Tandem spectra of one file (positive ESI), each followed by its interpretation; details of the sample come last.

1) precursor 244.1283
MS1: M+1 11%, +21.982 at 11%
70.0647;100 [C4H8N+]
127.0859;4 [C6H11N2O+]
141.1015;15 [C7H13N2O+]
169.0963;6 [C8H13N2O2+ (C2H5NO2 lost)]
187.1066;2
244.1284;3 [C10H18N3O4+ precursor]
Interpretation: Ion C10H18N3O4+, likely [M+H]+ of C10H17N3O4; structure open. Retention 9.8 min. Energy setting: 35.
Possible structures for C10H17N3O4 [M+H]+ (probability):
  Gly-Pro-Ala, CC(NC(=O)C1CCCN1C(=O)CN)C(=O)O, p=21%
  Pro-Ala-Gly, CC(NC(=O)C1CCCN1)C(=O)NCC(=O)O, p=5%
  other, p=74%

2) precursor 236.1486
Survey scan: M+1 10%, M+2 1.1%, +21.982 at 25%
57.0331;10 [C3H5O+]
58.0648;19 [C3H8N+]
59.0726;11
60.0804;5 [C3H10N+]
73.0280;1 [C3H5O2+]
75.0436;5 [C3H7O2+]
85.0279;1 [C4H5O2+]
87.0435;4 [C4H7O2+]
131.0695;1 [C6H11O3+]
236.1482;100 [C10H22NO5+ precursor]
Interpretation: Ion formula C10H22NO5+; adduct and structure open. Class: Carboxylic acids and derivatives. Retention 9.5 min. Energy setting: 35.

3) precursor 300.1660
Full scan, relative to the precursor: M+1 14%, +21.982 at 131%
70.0649;100 [C4H8N+]
89.0595;16 [C4H9O2+]
127.0863;93 [C6H11N2O+]
129.0658;7 [C5H9N2O2+]
133.0855;10 [C6H13O3+]
141.1019;12 [C7H13N2O+]
155.0812;57 [C7H11N2O2+]
208.1076;10 [C10H14N3O2+ (C2H8N2O2 lost)]
226.1180;24 [C10H16N3O3+ (C2H6N2O lost)]
243.1445;7 [C10H19N4O3+ (C2H3NO lost)]
Interpretation: Ion C12H22N5O4+, likely [M+H]+ of C12H21N5O4; structure open. Class: Polypeptides. Retention 9.9 min. Energy setting: 35.
Possible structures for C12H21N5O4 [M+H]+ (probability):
  CC(NC(=O)C1CCCN1C(=O)CN)C(=O)NCC(N)=O (in silico), p=21%
  other, p=79%

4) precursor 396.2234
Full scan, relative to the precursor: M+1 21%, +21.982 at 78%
70.0647;81 [C4H8N+]
127.0859;100 [C6H11N2O+]
129.1015;31 [C6H13N2O+]
155.0807;56 [C7H11N2O2+]
242.1489;44 [C11H20N3O3+]
250.1180;14 [C12H16N3O3+]
268.1277;14 [C12H18N3O4+]
325.1485;14 [C14H21N4O5+ (C4H9N lost)]
378.2141;12
396.2241;27 [C18H30N5O5+ precursor]
Interpretation: Ion C18H30N5O5+, likely [M+H]+ of C18H29N5O5; structure open. Class: Carboxylic acids and derivatives. Retention 9.8 min. Energy setting: 35.
Possible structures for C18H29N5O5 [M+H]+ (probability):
  NCC(=O)N1CCCC1C(=O)N1CC(O)CC1C(=O)NCC(=O)N1CCCC1 (in silico), p=15%
  other, p=85%

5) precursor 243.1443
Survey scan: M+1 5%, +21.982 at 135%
70.0647;100 [C4H8N+]
84.0439;16 [C4H6NO+]
101.0705;6 [C4H9N2O+]
115.0860;29 [C5H11N2O+]
128.0812;10 [C5H10N3O+]
129.0652;11 [C5H9N2O2+]
146.0916;8 [C5H12N3O2+ (C5H7NO lost)]
172.1071;5 [C7H14N3O2+ (C3H5NO lost)]
226.1181;9 [C10H16N3O3+ (NH3 lost)]
243.1439;6 [C10H19N4O3+ precursor]
Interpretation: Ion formula C10H19N4O3+; adduct and structure open. Class: Carboxylic acids and derivatives. Retention 9.7 min. Energy setting: 35.

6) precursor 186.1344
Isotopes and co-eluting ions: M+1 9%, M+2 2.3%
57.0697;10 [C4H9+]
70.0647;100 [C4H8N+]
82.0646;17 [C5H8N+]
85.0392;9 [C3H5N2O+]
98.0595;50 [C5H8NO+ (C2H8N4 lost)]
99.0912;8 [C5H11N2+ (C2H5N3O lost)]
113.0703;60 [C5H9N2O+ (C2H7N3 lost)]
127.0860;76 [C6H11N2O+ (CH5N3 lost)]
169.1076;23 [C7H13N4O+ (NH3 lost)]
186.1341;48 [C7H16N5O+ precursor]
Interpretation: Ion C7H16N5O+, likely [M+H]+ of C7H15N5O; structure open. Retention 9.6 min. Energy setting: 35.
Possible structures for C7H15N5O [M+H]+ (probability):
  NC(N)=NCCCC1NCNC1=O (in silico), p=7%
  C=NC(=O)C(N)CCCN=C(N)N (in silico), p=6%
  other, p=87%

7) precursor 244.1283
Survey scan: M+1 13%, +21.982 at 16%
70.0647;100 [C4H8N+]
127.0859;14 [C6H11N2O+]
141.1015;12 [C7H13N2O+]
155.0807;4 [C7H11N2O2+ (C3H7NO2 lost)]
169.0963;6 [C8H13N2O2+ (C2H5NO2 lost)]
187.1069;6 [C8H15N2O3+ (C2H3NO lost)]
244.1283;4 [C10H18N3O4+ precursor]
Interpretation: Ion C10H18N3O4+, likely [M+H]+ of C10H17N3O4; structure open. Retention 9.8 min. Energy setting: 35.
Possible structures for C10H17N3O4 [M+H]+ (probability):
  Gly-Pro-Ala, CC(NC(=O)C1CCCN1C(=O)CN)C(=O)O, p=21%
  Pro-Ala-Gly, CC(NC(=O)C1CCCN1)C(=O)NCC(=O)O, p=5%
  other, p=74%

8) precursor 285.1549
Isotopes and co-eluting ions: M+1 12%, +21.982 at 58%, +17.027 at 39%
70.0647;100 [C4H8N+]
84.0440;11 [C4H6NO+]
86.0596;59 [C4H8NO+]
115.0861;38 [C5H11N2O+]
143.0808;18 [C6H11N2O2+]
171.0756;18 [C7H11N2O3+]
181.0966;12 [C9H13N2O2+]
188.1022;74 [C7H14N3O3+ (C5H7NO lost)]
209.0913;18 [C10H13N2O3+ (C2H8N2O lost)]
285.1539;32 [C12H21N4O4+ precursor]
Interpretation: Ion C12H21N4O4+, likely [M+H]+ of C12H20N4O4; structure open. Retention 9.9 min. Energy setting: 35.
Possible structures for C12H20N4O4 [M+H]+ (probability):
  NC(=O)CNC(=O)C1CC(O)CN1C(=O)C1CCCN1 (in silico), p=21%
  other, p=79%

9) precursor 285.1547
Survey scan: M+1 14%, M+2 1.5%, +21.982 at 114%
68.0491;7 [C4H6N+]
70.0647;63 [C4H8N+]
86.0596;62 [C4H8NO+]
115.0860;100 [C5H11N2O+]
127.0860;19 [C6H11N2O+]
143.0809;33 [C6H11N2O2+]
155.0809;12 [C7H11N2O2+]
171.0758;26 [C7H11N2O3+]
172.1073;24 [C7H14N3O2+]
285.1548;17 [C12H21N4O4+ precursor]
Interpretation: Ion formula C12H21N4O4+; adduct and structure open. Class: Carboxylic acids and derivatives. Retention 9.9 min. Energy setting: 35.

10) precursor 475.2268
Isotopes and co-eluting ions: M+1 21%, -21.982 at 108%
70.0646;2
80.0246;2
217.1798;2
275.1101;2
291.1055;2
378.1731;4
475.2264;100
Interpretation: Not annotated. Retention 9.9 min. Energy setting: 35.

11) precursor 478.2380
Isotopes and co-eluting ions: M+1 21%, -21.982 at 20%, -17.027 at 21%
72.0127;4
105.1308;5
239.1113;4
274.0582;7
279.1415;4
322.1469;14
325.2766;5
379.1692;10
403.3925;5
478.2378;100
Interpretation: No annotation. Retention 9.7 min. Energy setting: 35.

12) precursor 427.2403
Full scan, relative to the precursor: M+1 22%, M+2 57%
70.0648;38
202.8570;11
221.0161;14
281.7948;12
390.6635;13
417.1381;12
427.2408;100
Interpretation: Not annotated. Retention 9.6 min. Energy setting: 35.

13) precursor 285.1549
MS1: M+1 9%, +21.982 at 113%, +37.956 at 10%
68.0491;7 [C4H6N+]
70.0647;58 [C4H8N+]
86.0596;62 [C4H8NO+]
115.0860;100 [C5H11N2O+]
127.0859;17 [C6H11N2O+]
143.0808;30 [C6H11N2O2+]
155.0807;15 [C7H11N2O2+]
171.0756;26 [C7H11N2O3+]
172.1072;26 [C7H14N3O2+]
285.1547;18 [C12H21N4O4+ precursor]
Interpretation: Ion C12H21N4O4+, likely [M+H]+ of C12H20N4O4; structure open. Class: Carboxylic acids and derivatives. Retention 9.8 min. Energy setting: 35.
Possible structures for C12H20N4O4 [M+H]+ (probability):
  NC(=O)C1CCCN1C(=O)CNC(=O)C1CC(O)CN1 (in silico), p=21%
  other, p=79%

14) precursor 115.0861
55.0174;5 [C3H3O+ (C2H8N2 lost)]
56.9298;5
70.0647;100 [C4H8N+ (CH3NO lost)]
72.0803;6 [C4H10N+ (HNCO lost)]
92.0362;4
115.0857;7 [C5H11N2O+ precursor]
Interpretation: Ion C5H11N2O+, likely [M+H]+ of C5H10N2O; structure open. Retention 9.6 min. Energy setting: 35.
Possible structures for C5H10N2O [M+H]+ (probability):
  prolinamide, NC(=O)C1CCCN1, p=11%
  other, p=89%

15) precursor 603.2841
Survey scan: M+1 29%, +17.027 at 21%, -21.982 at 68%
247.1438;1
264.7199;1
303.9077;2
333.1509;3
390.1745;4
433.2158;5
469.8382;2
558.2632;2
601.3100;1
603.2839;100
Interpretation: No annotation. Retention 9.9 min. Energy setting: 35.

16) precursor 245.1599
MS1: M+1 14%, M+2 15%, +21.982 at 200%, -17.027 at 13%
55.0161;23
100.0752;62 [C5H10NO+]
112.0750;34 [C6H10NO+]
126.0908;71 [C7H12NO+]
129.0654;50 [C5H9N2O2+]
140.0700;34 [C7H10NO2+]
158.0176;28
228.1333;100 [C10H18N3O3+ (NH3 lost)]
Interpretation: Ion formula probably C10H21N4O3+. Retention 9.6 min. Energy setting: 35.

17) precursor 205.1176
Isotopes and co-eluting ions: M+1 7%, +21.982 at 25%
57.0332;5 [C3H5O+]
60.0804;41 [C3H10N+]
72.0440;5 [C3H6NO+]
100.0388;14 [C4H6NO2+]
100.0753;5 [C5H10NO+]
102.0909;5 [C5H12NO+]
118.0857;11 [C5H12NO2+ (C3H5NO2 lost)]
128.0336;13 [C5H6NO3+ (C3H11NO lost)]
146.0441;100 [C5H8NO4+ (C3H9N lost)]
205.1174;12 [C8H17N2O4+ precursor]
Interpretation: Ion formula C8H17N2O4+; adduct and structure open. Retention 9.6 min. Energy setting: 35.

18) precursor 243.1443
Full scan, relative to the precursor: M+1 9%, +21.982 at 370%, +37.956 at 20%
70.0647;100 [C4H8N+]
101.0705;7 [C4H9N2O+]
115.0860;59 [C5H11N2O+]
125.0704;4 [C6H9N2O+]
127.0860;9 [C6H11N2O+]
129.0652;6 [C5H9N2O2+]
137.9953;3
155.0809;7 [C7H11N2O2+ (C3H8N2O lost)]
172.1072;13 [C7H14N3O2+ (C3H5NO lost)]
226.1287;5
Interpretation: Ion C10H19N4O3+, likely [M+H]+ of C10H18N4O3; structure open. Retention 9.7 min. Energy setting: 35.
Possible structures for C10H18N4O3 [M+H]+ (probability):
  CC(N)C(=O)NCC(=O)N1CCCC1C(N)=O (in silico), p=21%
  other, p=79%

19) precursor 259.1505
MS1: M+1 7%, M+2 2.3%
70.0646;64 [C4H8N+]
71.0486;16 [C4H7O+]
75.0548;18 [C2H7N2O+]
98.0594;25 [C5H8NO+]
112.0862;23 [C5H10N3+]
115.0859;35 [C5H11N2O+]
200.1021;22 [C8H14N3O3+ (CH5N3 lost)]
214.1287;40 [C8H16N5O2+ (CH3NO lost)]
224.1129;13 [C9H14N5O2+ (H2O + NH3 lost)]
259.1501;100 [C9H19N6O3+ precursor]
Interpretation: Ion C9H19N6O3+, likely [M+H]+ of C9H18N6O3; structure open. Class: Carboxylic acids and derivatives. Retention 9.8 min. Energy setting: 35.
Possible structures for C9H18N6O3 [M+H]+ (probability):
  NC(=O)C(CCCN=C(N)N)NC(=O)CNC=O, p=16%
  NC(=O)CNC(=O)C(CCCN=C(N)N)NC=O (in silico), p=14%
  NCC(=O)NC(CCCN=C(N)N)C(=O)NC=O (in silico), p=3%
  other, p=67%

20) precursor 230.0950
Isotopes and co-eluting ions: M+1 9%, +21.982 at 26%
60.0804;26 [C3H10N+ protonated trimethylamine]
68.0406;3
68.0491;10 [C4H6N+]
69.0569;14
97.9846;3
100.0210;8 [C4H6NS+]
127.0319;100 [C5H7N2S+]
186.1051;22 [C8H16N3S+ (CO2 lost)]
207.1172;3
230.0940;7 [C9H16N3O2S+ precursor]
Interpretation: Putatively Ergothioneine (C9H16N3O2S, [M]+): c1(CC(C(=O)O)[N+](C)(C)C)c[nH]c(=S)[nH]1. Belongs to Carboxylic acids and derivatives. Retention 9.8 min. Energy setting: 35.

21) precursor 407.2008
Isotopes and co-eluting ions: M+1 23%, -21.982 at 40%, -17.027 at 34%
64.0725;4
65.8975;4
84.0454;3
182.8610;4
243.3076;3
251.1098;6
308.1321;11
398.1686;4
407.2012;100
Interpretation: No confident match or formula. Retention 9.7 min. Energy setting: 35.

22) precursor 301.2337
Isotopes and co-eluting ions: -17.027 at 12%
60.0554;10
70.0648;71 [C4H8N+]
112.0863;17 [C5H10N3+]
114.0544;12 [C5H8NO2+]
145.1330;11 [C7H17N2O+]
154.0968;12 [C7H12N3O+]
164.9198;14
169.1078;20 [C7H13N4O+]
284.2073;20 [C13H26N5O2+ (NH3 lost)]
301.2337;100 [C13H29N6O2+ precursor]
Interpretation: Ion C13H29N6O2+, likely [M+H]+ of C13H28N6O2; structure open. Class: Carboxylic acids and derivatives. Retention 9.5 min. Energy setting: 35.
Possible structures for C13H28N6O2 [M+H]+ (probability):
  CC(C)CCNC(=O)CNC(=O)C(N)CCCN=C(N)N (in silico), p=9%
  CCC(C)CNC(=O)CNC(=O)C(N)CCCN=C(N)N (in silico), p=8%
  other, p=83%

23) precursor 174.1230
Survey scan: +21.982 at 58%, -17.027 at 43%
55.0541;32 [C4H7+]
56.0493;24 [C3H6N+]
74.0338;24
84.0803;70 [C5H10N+ (C2H6N2O2 lost)]
100.0753;92 [C5H10NO+ (C2H6N2O lost)]
112.0751;41 [C6H10NO+ (CH6N2O lost)]
140.0698;18
157.0967;100 [C7H13N2O2+ (NH3 lost)]
Interpretation: Ion C7H16N3O2+, likely [M+H]+ of C7H15N3O2; structure open. Retention 9.5 min. Energy setting: 35.

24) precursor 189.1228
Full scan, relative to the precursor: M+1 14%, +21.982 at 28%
55.9842;10
60.0804;45 [C3H10N+]
84.0440;23 [C4H6NO+]
85.0279;28 [C4H5O2+]
130.0493;100 [C5H8NO3+ (C3H9N lost)]
137.1038;11
144.8597;10
Interpretation: Ion formula C8H17N2O3+; adduct and structure open. Retention 9.6 min. Energy setting: 35.
Possible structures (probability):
  DIBOA tetrahexose, C[N+](C)(C)C(CCC(N)=O)C(=O)[O-] as [M]+, p=30%
  C[N+](C)(C)CC(CC(N)=O)C(=O)O as [M]+ (in silico), p=4%
  other, p=66%

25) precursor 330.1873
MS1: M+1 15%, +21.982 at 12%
70.0647;35 [C4H8N+]
86.0595;8 [C4H8NO+]
95.0599;7 [C5H7N2+]
98.9838;9
112.0864;19 [C5H10N3+]
115.0861;21 [C5H11N2O+]
129.0654;7 [C5H9N2O2+]
140.0812;10 [C6H10N3O+]
211.1182;7 [C9H15N4O2+]
330.1873;100 [C12H24N7O4+ precursor]
Interpretation: Ion C12H24N7O4+, likely [M+H]+ of C12H23N7O4; structure open. Retention 9.7 min. Energy setting: 35.

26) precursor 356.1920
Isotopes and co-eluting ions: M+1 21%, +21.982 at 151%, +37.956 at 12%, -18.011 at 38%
70.0647;100 [C4H8N+]
86.0596;52 [C4H8NO+]
141.1015;30 [C7H13N2O+]
143.0808;42 [C6H11N2O2+]
155.0808;42 [C7H11N2O2+]
171.0756;73 [C7H11N2O3+]
186.1229;78 [C8H16N3O2+]
268.1283;42 [C12H18N3O4+ (C3H8N2O lost)]
339.1649;36 [C15H23N4O5+ (NH3 lost)]
356.1929;54 [C15H26N5O5+ precursor]
Interpretation: Ion C15H26N5O5+, likely [M+H]+ of C15H25N5O5; structure open. Class: Carboxylic acids and derivatives. Retention 9.8 min. Energy setting: 35.

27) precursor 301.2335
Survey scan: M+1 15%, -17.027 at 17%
60.0552;13
70.0647;70 [C4H8N+]
112.0864;17 [C5H10N3+]
140.0815;10 [C6H10N3O+]
145.1332;9 [C7H17N2O+]
154.0969;9 [C7H12N3O+]
164.9197;10
169.1077;16 [C7H13N4O+]
284.2071;15 [C13H26N5O2+ (NH3 lost)]
301.2336;100 [C13H29N6O2+ precursor]
Interpretation: Ion C13H29N6O2+, likely [M+H]+ of C13H28N6O2; structure open. Class: Carboxylic acids and derivatives. Retention 9.5 min. Energy setting: 35.
Possible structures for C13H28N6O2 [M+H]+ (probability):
  CC(C)CCNC(=O)CNC(=O)C(N)CCCN=C(N)N (in silico), p=9%
  CCC(C)CNC(=O)CNC(=O)C(N)CCCN=C(N)N (in silico), p=8%
  other, p=83%

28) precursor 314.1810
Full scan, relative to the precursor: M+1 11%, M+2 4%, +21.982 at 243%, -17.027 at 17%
70.0647;100 [C4H8N+]
115.0861;12 [C5H11N2O+]
127.0861;11 [C6H11N2O+]
141.1015;23 [C7H13N2O+]
155.0810;11 [C7H11N2O2+]
169.0966;15 [C8H13N2O2+]
186.1232;26 [C8H16N3O2+]
226.1179;27 [C10H16N3O3+ (C3H8N2O lost)]
297.1542;11 [C13H21N4O4+ (NH3 lost)]
314.1805;14 [C13H24N5O4+ precursor]
Interpretation: Ion C13H24N5O4+, likely [M+H]+ of C13H23N5O4; structure open. Class: Polypeptides. Retention 9.6 min. Energy setting: 35.
Possible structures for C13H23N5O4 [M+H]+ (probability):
  CC(N)C(=O)NCC(=O)N1CCCC1C(=O)NC(C)C(N)=O (in silico), p=8%
  CC(NC(=O)C1CCCN1C(=O)C(C)NC(=O)CN)C(N)=O (in silico), p=7%
  other, p=85%

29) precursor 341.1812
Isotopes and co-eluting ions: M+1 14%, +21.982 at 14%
70.0647;100 [C4H8N+]
116.0700;50 [C5H10NO2+]
127.0861;4 [C6H11N2O+]
141.1015;38 [C7H13N2O+]
169.0964;37 [C8H13N2O2+]
173.0913;66 [C7H13N2O3+]
226.1177;24 [C10H16N3O3+]
244.1279;14 [C10H18N3O4+ (C5H7NO lost)]
254.1127;14 [C11H16N3O4+ (C4H9NO lost)]
341.1812;18 [C15H25N4O5+ precursor]
Interpretation: Ion C15H25N4O5+, likely [M+H]+ of C15H24N4O5; structure open. Retention 9.8 min. Energy setting: 35.
Possible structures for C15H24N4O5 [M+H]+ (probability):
  CC(NC(=O)C1CCCN1)C(=O)NCC(=O)N1CCCC1C(=O)O (in silico), p=23%
  other, p=77%

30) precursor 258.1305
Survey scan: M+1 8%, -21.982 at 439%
58.0106;3
70.0648;5 [C4H8N+]
80.9063;4
155.0671;22 [C6H12NaO3+]
171.0621;100 [C6H12NaO4+ (C4H9NO lost)]
212.1414;4
218.0129;4
258.1302;40 [C10H21NNaO5+ precursor]
Interpretation: Ion formula C10H21NNaO5+; adduct and structure open. Retention 9.6 min. Energy setting: 35.

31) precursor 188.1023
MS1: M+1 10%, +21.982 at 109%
58.0648;6 [C3H8N+]
68.0491;20 [C4H6N+]
86.0596;100 [C4H8NO+]
143.0809;11 [C6H11N2O2+ (CH3NO lost)]
171.0757;6 [C7H11N2O3+ (NH3 lost)]
188.1022;5 [C7H14N3O3+ precursor]
Interpretation: Ion formula C7H14N3O3+; adduct and structure open. Class: Carboxylic acids and derivatives. Retention 9.9 min. Energy setting: 35.

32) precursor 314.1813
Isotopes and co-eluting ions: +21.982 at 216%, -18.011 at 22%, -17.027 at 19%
70.0647;100 [C4H8N+]
123.0100;3
129.0652;3
129.1017;3
141.1016;28 [C7H13N2O+]
147.0755;6 [C5H11N2O3+]
169.0964;24 [C8H13N2O2+]
218.1124;7 [C8H16N3O4+ (C5H8N2 lost)]
226.1172;4 [C10H16N3O3+ (C3H8N2O lost)]
228.0961;4
Interpretation: Ion C13H24N5O4+, likely [M+H]+ of C13H23N5O4; structure open. Class: Polypeptides. Retention 9.8 min. Energy setting: 35.

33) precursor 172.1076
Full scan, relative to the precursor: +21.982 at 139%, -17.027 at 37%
55.0538;5 [C4H7+]
62.0934;4
70.0647;100 [C4H8N+]
84.0805;5 [C5H10N+ (C2H4N2O2 lost)]
110.9562;4
115.0860;23 [C5H11N2O+ (C2H3NO lost)]
127.0860;27 [C6H11N2O+ (CH3NO lost)]
128.9846;4
129.8598;4
155.0807;5 [C7H11N2O2+ (NH3 lost)]
Interpretation: Ion C7H14N3O2+, likely [M+H]+ of C7H13N3O2; structure open. Class: Carboxylic acids and derivatives. Retention 9.5 min. Energy setting: 35.
Possible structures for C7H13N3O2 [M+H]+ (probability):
  1-(2-aminoacetyl)pyrrolidine-2-carboxamide, NCC(=O)N1CCCC1C(N)=O, p=25%
  N-(2-aminoacetyl)pyrrolidine-2-carboxamide, NCC(=O)NC(=O)C1CCCN1, p=3%
  other, p=72%

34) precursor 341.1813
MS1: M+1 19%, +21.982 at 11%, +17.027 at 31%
70.0647;100 [C4H8N+]
76.8761;9
116.0700;47 [C5H10NO2+]
141.1015;28 [C7H13N2O+]
169.0960;25 [C8H13N2O2+]
173.0913;37 [C7H13N2O3+]
221.7649;10
226.1174;10 [C10H16N3O3+]
244.1290;11
341.1812;14 [C15H25N4O5+ precursor]
Interpretation: Ion C15H25N4O5+, likely [M+H]+ of C15H24N4O5; structure open. Class: Polypeptides. Retention 9.9 min. Energy setting: 35.
Possible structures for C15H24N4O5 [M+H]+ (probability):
  CC(NC(=O)C1CCCN1)C(=O)NCC(=O)N1CCCC1C(=O)O (in silico), p=23%
  other, p=77%

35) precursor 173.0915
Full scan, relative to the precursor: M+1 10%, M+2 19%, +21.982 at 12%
60.0441;7 [C2H6NO+]
70.0648;10 [C4H8N+]
72.0439;20 [C3H6NO+]
72.0461;8
97.0756;46 [C5H9N2+ (C2H4O3 lost)]
98.0594;21 [C5H8NO+ (C2H5NO2 lost)]
109.0756;8 [C6H9N2+ (CH2O2 + H2O lost)]
110.0595;9 [C6H8NO+ (CH5NO2 lost)]
127.0860;53 [C6H11N2O+ (CH2O2 lost)]
173.0914;100 [C7H13N2O3+ precursor]
Interpretation: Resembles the [M+H]+ spectrum of 5-hydroxyectoine (CC1=NC(C(=O)O)C(O)CN1, m/z 159.0764); the precursor differs by +CH2. So [M+H]+ of C7H12N2O3. Likely change: one more CH2 (methylated form or homolog). The link is tentative. Retention 9.7 min. Energy setting: 35.

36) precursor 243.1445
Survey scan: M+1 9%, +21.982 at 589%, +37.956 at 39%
70.0647;100 [C4H8N+]
101.0703;4 [C4H9N2O+]
104.1048;2
115.0860;72 [C5H11N2O+]
127.0860;17 [C6H11N2O+]
129.0653;5 [C5H9N2O2+]
155.0809;10 [C7H11N2O2+ (C3H8N2O lost)]
170.0918;2
172.1073;14 [C7H14N3O2+ (C3H5NO lost)]
190.9913;2
Interpretation: Ion C10H19N4O3+, likely [M+H]+ of C10H18N4O3; structure open. Retention 9.6 min. Energy setting: 35.
Possible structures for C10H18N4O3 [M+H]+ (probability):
  CC(N)C(=O)NCC(=O)N1CCCC1C(N)=O (in silico), p=21%
  other, p=79%

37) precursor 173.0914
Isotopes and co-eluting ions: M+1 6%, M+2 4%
56.0491;24 [C3H6N+]
68.0491;5 [C4H6N+]
70.0647;7 [C4H8N+]
84.0439;8 [C4H6NO+ (C3H7NO2 lost)]
86.0596;4 [C4H8NO+ (C3H5NO2 lost)]
108.9044;1
111.0911;10 [C6H11N2+ (CH2O3 lost)]
132.0645;1 [C5H10NO3+ (C2H3N lost)]
155.0809;4 [C7H11N2O2+ (H2O lost)]
173.0914;100 [C7H13N2O3+ precursor]
Interpretation: Ion formula C7H13N2O3+; adduct and structure open. May be an in-source fragment. Retention 9.8 min. Energy setting: 35.

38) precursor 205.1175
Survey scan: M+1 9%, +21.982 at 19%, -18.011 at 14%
60.0804;58 [C3H10N+]
126.1511;17
146.0443;100 [C5H8NO4+ (C3H9N lost)]
149.0604;16
Interpretation: Ion formula C8H17N2O4+; adduct and structure open. Class: Carboxylic acids and derivatives. Retention 9.6 min. Energy setting: 35.

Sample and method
Organism or sample type: Homo sapiens
MS platform: Obitrap ID-X Tribrid
Run details: material: tibial bone; clinical group: deceased body donor; decomposition stage: Skeletonised; time: 834 days post-mortem; method: HILIC, positive ESI, metabolomics
Title: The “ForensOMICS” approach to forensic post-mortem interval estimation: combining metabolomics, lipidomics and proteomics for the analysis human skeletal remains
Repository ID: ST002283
